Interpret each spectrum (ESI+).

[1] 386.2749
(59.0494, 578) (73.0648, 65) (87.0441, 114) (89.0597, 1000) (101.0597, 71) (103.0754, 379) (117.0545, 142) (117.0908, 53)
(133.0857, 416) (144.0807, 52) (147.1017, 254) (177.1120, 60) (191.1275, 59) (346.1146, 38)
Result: Ion C17H40NO8+, likely [M+NH4]+ of C17H36O8; structure open. Likely class: Organooxygen compounds. RT 2.7 min.
Peak assignments: 191.1275: C9H19O4+ (C8H21NO4 lost); 177.1120: C8H17O4+; 147.1017: C7H15O3+; 133.0857: C6H13O3+; 117.0908: C6H13O2+; 117.0545: C5H9O3+; 103.0754: C5H11O2+; 101.0597: C5H9O2+; 89.0597: C4H9O2+; 87.0441: C4H7O2+; 73.0648: C4H9O+; 59.0494: C3H7O+

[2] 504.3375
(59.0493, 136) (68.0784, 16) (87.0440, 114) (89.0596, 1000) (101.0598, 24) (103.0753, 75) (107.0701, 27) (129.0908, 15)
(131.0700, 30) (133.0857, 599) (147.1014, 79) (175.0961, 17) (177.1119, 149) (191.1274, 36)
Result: Ion C22H50NO11+, likely [M+NH4]+ of C22H46O11; structure open. Likely class: Organooxygen compounds. RT 2.8 min.
Ranked candidates for C22H46O11 [M+NH4]+: CC(O)COC(C)COCCOCCOCCOCCOCCOCCOCCOCCO (in silico) 0.08; COCCOCCOCCOCCOCCOCCOCCOCCOCCOCCOC 0.08; COCCOCCOCCOCCOCCOCCOCCOCCOCCOCCCO 0.03; none of these 0.81
Peak assignments: 177.1119: C8H17O4+; 147.1014: C7H15O3+; 133.0857: C6H13O3+; 103.0753: C5H11O2+; 89.0596: C4H9O2+; 87.0440: C4H7O2+; 59.0493: C3H7O+

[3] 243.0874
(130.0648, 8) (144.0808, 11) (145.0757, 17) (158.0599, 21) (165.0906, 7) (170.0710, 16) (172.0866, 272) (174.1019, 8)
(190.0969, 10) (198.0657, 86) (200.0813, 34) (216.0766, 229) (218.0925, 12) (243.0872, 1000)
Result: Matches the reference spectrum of lumichrome. Formula C12H10N4O2, ion [M+H]+, structure Cc1cc2nc3nc(O)nc(O)c3nc2cc1C. Belongs to Pteridines and derivatives. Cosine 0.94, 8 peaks. RT 2.8 min.
Peak assignments: 243.0872: precursor; 216.0766: C11H10N3O2+ (HCN lost); 200.0813: C11H10N3O+ (HNCO lost); 198.0657: C11H8N3O+ (CH3NO lost); 172.0866: C10H10N3+ (C2HNO2 lost); 170.0710: C10H8N3+ (C2H3NO2 lost); 145.0757: C9H9N2+ (C3H2N2O2 lost); 130.0648: C9H8N+ (C3H3N3O2 lost)

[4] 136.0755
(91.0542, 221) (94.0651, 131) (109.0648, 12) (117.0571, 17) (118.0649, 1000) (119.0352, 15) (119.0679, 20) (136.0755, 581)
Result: The ion is C8H10NO+. Likely class: Organooxygen compounds. RT 2.8 min.
Peak assignments: 136.0755: precursor; 118.0649: C8H8N+ (H2O lost); 94.0651: C6H8N+ (C2H2O lost); 91.0542: C7H7+ (CH3NO lost)

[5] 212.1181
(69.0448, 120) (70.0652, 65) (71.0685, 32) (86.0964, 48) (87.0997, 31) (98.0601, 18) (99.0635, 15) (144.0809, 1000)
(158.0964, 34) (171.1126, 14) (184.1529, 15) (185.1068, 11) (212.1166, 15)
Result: Ion C13H14N3+, likely [M+H]+ of C13H13N3; structure open. RT 3.0 min.
Ranked candidates for C13H13N3 [M+H]+: N#CCN1CCc2c([nH]c3ccccc23)C1 (in silico) 0.12; N#CCN1CCc2[nH]c3ccccc3c2C1 (in silico) 0.06; none of these 0.82
Peak assignments: 212.1166: precursor; 144.0809: C10H10N+ (C3H4N2 lost); 70.0652: C4H8N+ (C9H6N2 lost); 69.0448: C3H5N2+ (C10H9N lost)

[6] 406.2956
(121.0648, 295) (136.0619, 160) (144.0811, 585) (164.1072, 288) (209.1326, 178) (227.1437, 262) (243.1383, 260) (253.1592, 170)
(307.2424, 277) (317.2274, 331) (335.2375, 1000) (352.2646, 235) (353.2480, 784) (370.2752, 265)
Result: Ion C24H40NO4+, likely [M+H]+ of C24H39NO4; structure open. Likely class: Steroids and steroid derivatives. RT 3.1 min.
Ranked candidates for C24H39NO4 [M+H]+: CC(CCC(N)=O)C1CCC2C3C(=O)CC4CC(O)CCC4(C)C3CC(O)C12C (in silico) 0.15; none of these 0.85
Peak assignments: 370.2752: C24H36NO2+ (2 H2O lost); 353.2480: C24H33O2+ (2 H2O + NH3 lost); 352.2646: C24H34NO+ (3 H2O lost); 335.2375: C24H31O+ (H9NO3 lost); 317.2274: C24H29+ (H11NO4 lost); 307.2424: C23H31+ (CH9NO4 lost); 209.1326: C16H17+ (C8H23NO4 lost); 164.1072: C10H14NO+; 144.0811: C10H10N+; 121.0648: C8H9O+

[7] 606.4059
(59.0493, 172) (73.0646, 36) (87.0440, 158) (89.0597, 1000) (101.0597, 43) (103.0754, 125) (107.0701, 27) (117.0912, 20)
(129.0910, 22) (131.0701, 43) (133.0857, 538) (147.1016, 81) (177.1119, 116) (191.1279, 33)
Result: Ion C27H60NO13+, likely [M+NH4]+ of C27H56O13; structure open. Likely class: Organooxygen compounds. RT 2.9 min.
Peak assignments: 177.1119: C8H17O4+; 147.1016: C7H15O3+; 133.0857: C6H13O3+; 131.0701: C6H11O3+; 103.0754: C5H11O2+; 101.0597: C5H9O2+; 89.0597: C4H9O2+; 87.0440: C4H7O2+; 59.0493: C3H7O+

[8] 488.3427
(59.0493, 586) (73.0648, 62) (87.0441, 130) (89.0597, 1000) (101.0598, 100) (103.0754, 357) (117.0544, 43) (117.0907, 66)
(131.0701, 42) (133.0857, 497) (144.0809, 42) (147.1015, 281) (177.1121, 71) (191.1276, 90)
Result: Ion C22H50NO10+, likely [M+NH4]+ of C22H46O10; structure open. Likely class: Organooxygen compounds. RT 2.9 min.
Ranked candidates for C22H46O10 [M+NH4]+: CCCOCCOCCOCCOCCOCCOCCOCCOCCOCCOC 0.28; COCCOCCOCCOCCOCCOCCOCCOCCOCCOC(C)C 0.11; none of these 0.61
Peak assignments: 191.1276: C9H19O4+; 177.1121: C8H17O4+; 147.1015: C7H15O3+; 133.0857: C6H13O3+; 131.0701: C6H11O3+; 117.0907: C6H13O2+; 117.0544: C5H9O3+; 103.0754: C5H11O2+; 101.0598: C5H9O2+; 89.0597: C4H9O2+; 87.0441: C4H7O2+; 73.0648: C4H9O+; 59.0493: C3H7O+

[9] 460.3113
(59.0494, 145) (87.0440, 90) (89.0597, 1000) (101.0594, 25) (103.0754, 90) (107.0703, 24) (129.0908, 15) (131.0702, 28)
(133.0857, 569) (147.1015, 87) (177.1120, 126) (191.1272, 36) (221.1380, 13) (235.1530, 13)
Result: Ion C20H46NO10+, likely [M+NH4]+ of C20H42O10; structure open. Likely class: Organooxygen compounds. RT 2.8 min.
Ranked candidates for C20H42O10 [M+NH4]+: CC(O)COC(C)COCCOCCOCCOCCOCCOCCOCCO (in silico) 0.09; CC(CO)OCC(C)OCCOCCOCCOCCOCCOCCOCCO (in silico) 0.06; none of these 0.85
Peak assignments: 177.1120: C8H17O4+; 147.1015: C7H15O3+; 133.0857: C6H13O3+; 103.0754: C5H11O2+; 89.0597: C4H9O2+; 87.0440: C4H7O2+; 59.0494: C3H7O+

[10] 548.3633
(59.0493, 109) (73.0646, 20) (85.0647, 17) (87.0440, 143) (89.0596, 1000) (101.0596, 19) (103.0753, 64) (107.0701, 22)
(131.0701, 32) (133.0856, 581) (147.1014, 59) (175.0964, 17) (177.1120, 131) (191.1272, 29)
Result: Ion C24H54NO12+, likely [M+NH4]+ of C24H50O12; structure open. Likely class: Organooxygen compounds. RT 2.8 min.
Ranked candidates for C24H50O12 [M+NH4]+: CCOCCOCCOCCOCCOCCOCCOCCOCCOCCOCCOCCO (in silico) 0.13; none of these 0.87
Peak assignments: 177.1120: C8H17O4+; 147.1014: C7H15O3+; 133.0856: C6H13O3+; 103.0753: C5H11O2+; 89.0596: C4H9O2+; 87.0440: C4H7O2+; 59.0493: C3H7O+

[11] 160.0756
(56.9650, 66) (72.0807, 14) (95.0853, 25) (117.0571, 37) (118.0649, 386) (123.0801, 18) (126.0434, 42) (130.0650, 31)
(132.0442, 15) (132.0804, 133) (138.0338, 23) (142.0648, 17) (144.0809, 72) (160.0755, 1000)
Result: Ion C10H10NO+, likely [M+H]+ of C10H9NO; structure open. RT 2.8 min.
Ranked candidates for C10H9NO [M+H]+: Indole-3-acetaldehyde, O=CCc1c[nH]c2ccccc12 0.11; none of these 0.89
Peak assignments: 160.0755: precursor; 142.0648: C10H8N+ (H2O lost); 132.0804: C9H10N+ (CO lost); 130.0650: C9H8N+ (CH2O lost); 118.0649: C8H8N+ (C2H2O lost)

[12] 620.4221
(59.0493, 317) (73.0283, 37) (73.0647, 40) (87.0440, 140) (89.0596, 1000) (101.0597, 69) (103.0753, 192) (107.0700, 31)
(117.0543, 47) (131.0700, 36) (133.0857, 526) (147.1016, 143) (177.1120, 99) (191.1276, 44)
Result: Ion C28H62NO13+, likely [M+NH4]+ of C28H58O13; structure open. Likely class: Organooxygen compounds. RT 2.9 min.
Peak assignments: 191.1276: C9H19O4+; 177.1120: C8H17O4+; 147.1016: C7H15O3+; 133.0857: C6H13O3+; 117.0543: C5H9O3+; 103.0753: C5H11O2+; 101.0597: C5H9O2+; 89.0596: C4H9O2+; 87.0440: C4H7O2+; 73.0647: C4H9O+; 59.0493: C3H7O+

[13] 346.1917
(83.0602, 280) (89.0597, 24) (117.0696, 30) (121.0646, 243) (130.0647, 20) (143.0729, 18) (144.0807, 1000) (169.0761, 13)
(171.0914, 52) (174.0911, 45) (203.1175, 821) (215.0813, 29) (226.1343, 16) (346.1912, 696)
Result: Ion C22H24N3O+, likely [M+H]+ of C22H23N3O; structure open. RT 2.9 min.
Peak assignments: 346.1912: precursor; 203.1175: C12H15N2O+ (C10H9N lost); 174.0911: C11H12NO+ (C11H12N2 lost); 171.0914: C11H11N2+ (C11H13NO lost); 144.0807: C10H10N+; 121.0646: C8H9O+; 83.0602: C4H7N2+

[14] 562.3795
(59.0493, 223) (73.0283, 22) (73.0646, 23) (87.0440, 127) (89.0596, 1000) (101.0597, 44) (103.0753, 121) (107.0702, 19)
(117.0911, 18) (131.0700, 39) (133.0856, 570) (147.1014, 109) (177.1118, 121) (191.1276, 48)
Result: Ion C25H56NO12+, likely [M+NH4]+ of C25H52O12; structure open. Likely class: Organooxygen compounds. RT 2.9 min.
Ranked candidates for C25H52O12 [M+NH4]+: CC(C)OCCOCCOCCOCCOCCOCCOCCOCCOCCOCCOCCO 0.06; CCOCCOCCOCCOCCOCCOCCOCCOCCOCCOCCOCCOC 0.05; CC(COCCOCCOCCOCCOCCO)OCC(C)OCC(C)OCCOCCOCCO (in silico) 0.04; none of these 0.85
Peak assignments: 191.1276: C9H19O4+; 177.1118: C8H17O4+; 147.1014: C7H15O3+; 133.0856: C6H13O3+; 103.0753: C5H11O2+; 101.0597: C5H9O2+; 89.0596: C4H9O2+; 87.0440: C4H7O2+; 59.0493: C3H7O+

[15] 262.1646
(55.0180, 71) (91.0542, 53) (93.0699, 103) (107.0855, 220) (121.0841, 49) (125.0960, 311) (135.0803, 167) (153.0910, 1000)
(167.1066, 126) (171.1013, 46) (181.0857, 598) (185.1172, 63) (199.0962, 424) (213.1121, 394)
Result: Ion C12H24NO5+, likely [M+NH4]+ of C12H20O5; structure open. RT 3.1 min.
Ranked candidates for C12H20O5 [M+NH4]+: dimethyl 4-oxodecanedioate, COC(=O)CCCCCC(=O)CCC(=O)OC 0.42; dimethyl 5-oxodecanedioate, COC(=O)CCCCC(=O)CCCC(=O)OC 0.04; none of these 0.54
Peak assignments: 213.1121: C11H17O4+ (CH7NO lost); 199.0962: C10H15O4+ (C2H9NO lost); 185.1172: C10H17O3+ (C2H7NO2 lost); 181.0857: C10H13O3+ (C2H11NO2 lost); 171.1013: C9H15O3+ (C3H9NO2 lost); 167.1066: C10H15O2+ (C2H9NO3 lost); 153.0910: C9H13O2+ (C3H11NO3 lost); 135.0803: C9H11O+ (C3H13NO4 lost); 125.0960: C8H13O+ (C4H11NO4 lost); 107.0855: C8H11+ (C4H13NO5 lost); 93.0699: C7H9+ (C5H15NO5 lost); 91.0542: C7H7+ (C5H17NO5 lost); 55.0180: C3H3O+

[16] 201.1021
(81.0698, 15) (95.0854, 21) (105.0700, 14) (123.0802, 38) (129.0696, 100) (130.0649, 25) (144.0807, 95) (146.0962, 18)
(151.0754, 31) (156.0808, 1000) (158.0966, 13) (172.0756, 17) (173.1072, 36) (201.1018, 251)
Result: Ion C12H13N2O+, likely [M+H]+ of C12H12N2O; structure open. RT 2.8 min.
Ranked candidates for C12H12N2O [M+H]+: 1,3,4,5-tetrahydropyrido[4,3-b]indole-2-carbaldehyde, O=CN1CCc2[nH]c3ccccc3c2C1 0.16; N-(4-phenyl-1,2-dihydropyridin-5-yl)formamide, O=CNC1=CNCC=C1c1ccccc1 0.08; 3,4,5,6-tetrahydro-1H-azepino[4,5-b]indol-2-one, O=C1Cc2c([nH]c3ccccc23)CCN1 0.06; 2,3,5,6-tetrahydro-1H-azepino[4,5-b]indol-4-one, O=C1Cc2[nH]c3ccccc3c2CCN1 0.05; none of these 0.65
Peak assignments: 201.1018: precursor; 156.0808: C11H10N+ (CH3NO lost); 144.0807: C10H10N+ (C2H3NO lost); 129.0696: C10H9+ (C2H4N2O lost)

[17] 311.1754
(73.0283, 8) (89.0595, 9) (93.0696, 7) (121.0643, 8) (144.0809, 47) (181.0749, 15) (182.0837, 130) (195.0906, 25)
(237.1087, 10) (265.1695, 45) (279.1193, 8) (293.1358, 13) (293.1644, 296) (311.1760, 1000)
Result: Ion C19H23N2O2+, likely [M+H]+ of C19H22N2O2; structure open. RT 2.9 min.
Ranked candidates for C19H22N2O2 [M+H]+: O=C(O)CCCCCCCc1nccc2c1[nH]c1ccccc12 (in silico) 0.17; 9-cyclopenta[f]indazol-3-ylnonanoic acid, O=C(O)CCCCCCCCC1=NN=c2cc3c(cc21)=CC=C3 0.12; none of these 0.71
Peak assignments: 311.1760: precursor; 293.1644: C19H21N2O+ (H2O lost); 265.1695: C18H21N2+ (CH2O2 lost); 182.0837: C12H10N2+•; 144.0809: C10H10N+ (C9H13NO2 lost)

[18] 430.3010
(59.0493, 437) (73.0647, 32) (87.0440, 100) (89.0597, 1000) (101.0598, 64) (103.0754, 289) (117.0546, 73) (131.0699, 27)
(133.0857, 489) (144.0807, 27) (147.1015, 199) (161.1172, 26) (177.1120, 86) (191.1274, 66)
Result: Ion C19H44NO9+, likely [M+NH4]+ of C19H40O9; structure open. Likely class: Organooxygen compounds. RT 2.8 min.
Peak assignments: 191.1274: C9H19O4+; 177.1120: C8H17O4+; 147.1015: C7H15O3+; 133.0857: C6H13O3+; 117.0546: C5H9O3+; 103.0754: C5H11O2+; 101.0598: C5H9O2+; 89.0597: C4H9O2+; 87.0440: C4H7O2+; 59.0493: C3H7O+

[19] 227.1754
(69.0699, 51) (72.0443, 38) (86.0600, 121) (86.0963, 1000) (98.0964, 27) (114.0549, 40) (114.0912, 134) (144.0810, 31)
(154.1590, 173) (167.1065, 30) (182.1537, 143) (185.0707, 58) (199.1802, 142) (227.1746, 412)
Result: Ion C12H23N2O2+, likely [M+H]+ of C12H22N2O2; structure open. Likely class: Carboxylic acids and derivatives. RT 2.8 min.
Ranked candidates for C12H22N2O2 [M+H]+: Cyclo(L-leucyl-leucyl), CC(C)CC1NC(=O)C(CC(C)C)NC1=O 0.51; Cyclo-(Leu-Ile), CCC(C)C1N=C(O)C(CC(C)C)N=C1O 0.04; none of these 0.45
Peak assignments: 227.1746: precursor; 199.1802: C11H23N2O+ (CO lost); 182.1537: C11H20NO+ (CH3NO lost); 154.1590: C10H20N+ (C2H3NO2 lost); 114.0912: C6H12NO+ (C6H11NO lost); 86.0963: C5H12N+ (C7H11NO2 lost); 86.0600: C4H8NO+ (C8H15NO lost); 69.0699: C5H9+ (C7H14N2O2 lost)

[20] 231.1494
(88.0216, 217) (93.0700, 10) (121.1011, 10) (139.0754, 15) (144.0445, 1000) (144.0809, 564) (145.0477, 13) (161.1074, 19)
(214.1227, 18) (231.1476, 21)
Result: Ion C14H19N2O+, likely [M+H]+ of C14H18N2O; structure open. Likely class: Indoles and derivatives. RT 3.1 min.
Ranked candidates for C14H18N2O [M+H]+: N-(2-methylbutyl)-1H-indole-2-carboxamide, CCC(C)CNC(=O)c1cc2ccccc2[nH]1 0.16; N-(3-methylbutyl)-1H-indole-2-carboxamide, CC(C)CCNC(=O)c1cc2ccccc2[nH]1 0.07; tryptamine-C4:0, CCCC(=O)NCCc1c[nH]c2ccccc12 0.06; N-[2-(1H-indol-3-yl)ethyl]-2-methylpropanamide, CC(C)C(=O)NCCc1c[nH]c2ccccc12 0.05; N-(3-methylbutyl)-1H-indole-3-carboxamide, CC(C)CCNC(=O)c1c[nH]c2ccccc12 0.04; none of these 0.62
Peak assignments: 231.1476: precursor; 144.0809: C10H10N+ (C4H9NO lost); 144.0445: C9H6NO+ (C5H13N lost)

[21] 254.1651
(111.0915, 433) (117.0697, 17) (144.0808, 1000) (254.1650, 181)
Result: The ion is C16H20N3+. Likely class: Indoles and derivatives. RT 2.9 min.
Peak assignments: 254.1650: precursor; 144.0808: C10H10N+ (C6H10N2 lost); 111.0915: C6H11N2+ (C10H9N lost)

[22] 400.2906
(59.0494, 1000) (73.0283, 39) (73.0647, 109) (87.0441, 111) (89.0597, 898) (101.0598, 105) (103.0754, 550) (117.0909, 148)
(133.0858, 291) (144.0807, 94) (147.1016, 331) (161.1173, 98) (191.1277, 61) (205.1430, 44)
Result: Ion C18H42NO8+, likely [M+NH4]+ of C18H38O8; structure open. Likely class: Organooxygen compounds. RT 2.8 min.
Peak assignments: 205.1430: C10H21O4+ (C8H21NO4 lost); 191.1277: C9H19O4+; 161.1173: C8H17O3+; 147.1016: C7H15O3+; 133.0858: C6H13O3+; 117.0909: C6H13O2+; 103.0754: C5H11O2+; 101.0598: C5H9O2+; 89.0597: C4H9O2+; 87.0441: C4H7O2+; 73.0647: C4H9O+; 59.0494: C3H7O+

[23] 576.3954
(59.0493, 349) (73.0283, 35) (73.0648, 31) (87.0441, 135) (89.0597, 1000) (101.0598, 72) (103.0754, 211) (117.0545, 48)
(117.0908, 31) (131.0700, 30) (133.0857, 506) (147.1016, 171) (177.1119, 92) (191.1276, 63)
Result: Ion C26H58NO12+, likely [M+NH4]+ of C26H54O12; structure open. Likely class: Organooxygen compounds. RT 2.9 min.
Ranked candidates for C26H54O12 [M+NH4]+: COCCOCCOCCOCCOCCOCCOCCOCCOCCOCCOCCOC(C)C 0.21; CCCOCCOCCOCCOCCOCCOCCOCCOCCOCCOCCOCCOC 0.09; CCCOCCOCCOCCOCC(COCCOCCOCCOC)OCCOCCOCCOC 0.04; none of these 0.66
Peak assignments: 191.1276: C9H19O4+; 177.1119: C8H17O4+; 147.1016: C7H15O3+; 133.0857: C6H13O3+; 117.0545: C5H9O3+; 103.0754: C5H11O2+; 101.0598: C5H9O2+; 89.0597: C4H9O2+; 87.0441: C4H7O2+; 59.0493: C3H7O+

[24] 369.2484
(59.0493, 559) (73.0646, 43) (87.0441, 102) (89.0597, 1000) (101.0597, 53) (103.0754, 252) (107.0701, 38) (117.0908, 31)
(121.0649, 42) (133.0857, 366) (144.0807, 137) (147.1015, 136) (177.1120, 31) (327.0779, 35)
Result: Ion C17H37O8+, likely [M+H]+ of C17H36O8; structure open. Likely class: Organooxygen compounds. RT 2.8 min.
Peak assignments: 147.1015: C7H15O3+; 133.0857: C6H13O3+; 121.0649: C8H9O+; 103.0754: C5H11O2+; 101.0597: C5H9O2+; 89.0597: C4H9O2+; 87.0441: C4H7O2+; 73.0646: C4H9O+; 59.0493: C3H7O+

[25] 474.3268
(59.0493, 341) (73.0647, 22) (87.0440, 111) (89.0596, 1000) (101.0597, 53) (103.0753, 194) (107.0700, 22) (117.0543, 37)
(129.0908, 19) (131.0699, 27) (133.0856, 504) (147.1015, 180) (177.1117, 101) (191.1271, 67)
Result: Ion C21H48NO10+, likely [M+NH4]+ of C21H44O10; structure open. Likely class: Organooxygen compounds. RT 2.8 min.
Ranked candidates for C21H44O10 [M+NH4]+: CCOCCOCCOCCOCCOCCOCCOCCOCCOCCOC 0.12; none of these 0.88
Peak assignments: 191.1271: C9H19O4+; 177.1117: C8H17O4+; 147.1015: C7H15O3+; 133.0856: C6H13O3+; 103.0753: C5H11O2+; 101.0597: C5H9O2+; 89.0596: C4H9O2+; 87.0440: C4H7O2+; 59.0493: C3H7O+

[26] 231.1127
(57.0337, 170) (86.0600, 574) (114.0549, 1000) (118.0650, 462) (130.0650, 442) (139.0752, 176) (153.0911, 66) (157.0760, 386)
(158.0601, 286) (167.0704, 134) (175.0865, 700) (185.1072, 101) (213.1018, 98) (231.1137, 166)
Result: The ion is C13H15N2O2+. Likely class: Indoles and derivatives. RT 2.7 min.
Peak assignments: 231.1137: precursor; 213.1018: C13H13N2O+ (H2O lost); 185.1072: C12H13N2+ (CH2O2 lost); 175.0865: C10H11N2O+ (C3H4O lost); 158.0601: C10H8NO+ (C3H7NO lost); 157.0760: C10H9N2+ (C3H6O2 lost); 153.0911: C9H13O2+ (C4H2N2 lost); 139.0752: C8H11O2+ (C5H4N2 lost); 130.0650: C9H8N+ (C4H7NO2 lost); 118.0650: C8H8N+ (C5H7NO2 lost); 114.0549: C5H8NO2+ (C8H7N lost); 86.0600: C4H8NO+ (C9H7NO lost); 57.0337: C3H5O+ (C10H10N2O lost)

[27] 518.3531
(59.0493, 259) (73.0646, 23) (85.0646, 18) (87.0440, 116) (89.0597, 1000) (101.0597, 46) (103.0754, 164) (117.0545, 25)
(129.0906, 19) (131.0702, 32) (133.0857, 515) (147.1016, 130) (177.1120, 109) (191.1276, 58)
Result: Ion C23H52NO11+, likely [M+NH4]+ of C23H48O11; structure open. Likely class: Organooxygen compounds. RT 2.8 min.
Peak assignments: 191.1276: C9H19O4+; 177.1120: C8H17O4+; 147.1016: C7H15O3+; 133.0857: C6H13O3+; 103.0754: C5H11O2+; 101.0597: C5H9O2+; 89.0597: C4H9O2+; 87.0440: C4H7O2+; 59.0493: C3H7O+

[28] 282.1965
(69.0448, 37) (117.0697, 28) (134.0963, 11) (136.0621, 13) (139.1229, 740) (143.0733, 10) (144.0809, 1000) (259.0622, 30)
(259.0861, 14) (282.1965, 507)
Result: Tentative composition C18H24N3+. RT 3.0 min.
Ranked candidates for C18H24N3 [M]+: CCCCC[n+]1ccn(CCc2c[nH]c3ccccc23)c1 (in silico) 0.15; none of these 0.85
Peak assignments: 282.1965: precursor; 144.0809: C10H10N+ (C8H14N2 lost); 139.1229: C8H15N2+ (C10H9N lost)

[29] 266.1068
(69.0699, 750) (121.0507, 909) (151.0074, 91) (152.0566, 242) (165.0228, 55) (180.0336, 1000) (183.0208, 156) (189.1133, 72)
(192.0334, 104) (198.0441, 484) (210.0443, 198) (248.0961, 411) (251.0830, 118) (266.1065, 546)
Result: Ion C11H16N5OS+, likely [M+H]+ of C11H15N5OS; structure open. Likely class: Imidazopyrimidines. RT 2.9 min.
Ranked candidates for C11H15N5OS [M+H]+: CC(C)=CCNc1nc(S(C)=O)nc2nc[nH]c12 (in silico) 0.21; none of these 0.79
Peak assignments: 266.1065: precursor; 251.0830: C10H13N5OS+•; 248.0961: C11H14N5S+ (H2O lost); 210.0443: C7H8N5OS+ (C4H8 lost); 198.0441: C6H8N5OS+ (C5H8 lost); 192.0334: C7H6N5S+ (C4H10O lost); 189.1133: C10H13N4+ (CH3NOS lost); 183.0208: C5H5N5OS+•; 180.0336: C6H6N5S+ (C5H10O lost); 165.0228: C6H5N4S+ (C5H11NO lost); 152.0566: C5H6N5O+ (C6H10S lost); 151.0074: C5H3N4S+ (C6H13NO lost); 121.0507: C5H5N4+ (C6H11NOS lost); 69.0699: C5H9+ (C6H7N5OS lost)

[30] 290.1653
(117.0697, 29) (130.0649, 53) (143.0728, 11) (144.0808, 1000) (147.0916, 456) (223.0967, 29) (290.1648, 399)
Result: Ion C19H20N3+, likely [M+H]+ of C19H19N3; structure open. RT 2.9 min.
Peak assignments: 290.1648: precursor; 147.0916: C9H11N2+ (C10H9N lost); 144.0808: C10H10N+ (C9H10N2 lost); 130.0649: C9H8N+ (C10H12N2 lost)

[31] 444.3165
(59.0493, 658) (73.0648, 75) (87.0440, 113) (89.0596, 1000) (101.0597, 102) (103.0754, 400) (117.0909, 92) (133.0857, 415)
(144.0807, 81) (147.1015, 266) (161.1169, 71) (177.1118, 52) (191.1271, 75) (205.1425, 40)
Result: Ion C20H46NO9+, likely [M+NH4]+ of C20H42O9; structure open. Likely class: Organooxygen compounds. RT 2.9 min.
Peak assignments: 191.1271: C9H19O4+; 177.1118: C8H17O4+; 161.1169: C8H17O3+; 147.1015: C7H15O3+; 133.0857: C6H13O3+; 117.0909: C6H13O2+; 103.0754: C5H11O2+; 101.0597: C5H9O2+; 89.0596: C4H9O2+; 87.0440: C4H7O2+; 73.0648: C4H9O+; 59.0493: C3H7O+

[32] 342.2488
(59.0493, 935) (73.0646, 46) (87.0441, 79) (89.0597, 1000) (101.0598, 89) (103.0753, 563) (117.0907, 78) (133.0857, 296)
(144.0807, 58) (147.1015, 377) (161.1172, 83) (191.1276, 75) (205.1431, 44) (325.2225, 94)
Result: Ion C15H36NO7+, likely [M+NH4]+ of C15H32O7; structure open. Likely class: Organooxygen compounds. RT 2.7 min.
Ranked candidates for C15H32O7 [M+NH4]+: CCOCCOCCOCCOCCOCCOCCOC 0.11; COCCOCCCOCCOCCOCCOCCOC (in silico) 0.08; OCCCOCCCOCCCOCCOCCOCCO (in silico) 0.03; none of these 0.78
Peak assignments: 325.2225: C15H33O7+ (NH3 lost); 161.1172: C8H17O3+ (C7H19NO4 lost); 147.1015: C7H15O3+ (C8H21NO4 lost); 133.0857: C6H13O3+; 117.0907: C6H13O2+; 103.0753: C5H11O2+; 101.0598: C5H9O2+; 89.0597: C4H9O2+; 87.0441: C4H7O2+; 73.0646: C4H9O+; 59.0493: C3H7O+

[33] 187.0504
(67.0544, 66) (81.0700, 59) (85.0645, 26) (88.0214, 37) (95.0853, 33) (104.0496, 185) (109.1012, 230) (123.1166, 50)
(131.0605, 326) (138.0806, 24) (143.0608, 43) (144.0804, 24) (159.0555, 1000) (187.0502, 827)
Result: The ion is C10H7N2O2+. May be an in-source fragment. RT 3.1 min.
Peak assignments: 187.0502: precursor; 159.0555: C9H7N2O+ (CO lost); 143.0608: C9H7N2+ (CO2 lost); 131.0605: C8H7N2+ (C2O2 lost); 104.0496: C7H6N+ (C3HNO2 lost)

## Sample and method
Sample origin: Bacillus licheniformis
MS platform: Q Exactive Plus
Preparation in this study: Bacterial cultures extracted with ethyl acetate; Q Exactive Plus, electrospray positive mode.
This injection: extract: ethyl acetate; method: Q Exactive Plus, positive ESI; material: bacterial culture extract from marine coral isolate
Dataset: 18 Bacterial Strains 03092020
Keywords: marine, bacteria
MassIVE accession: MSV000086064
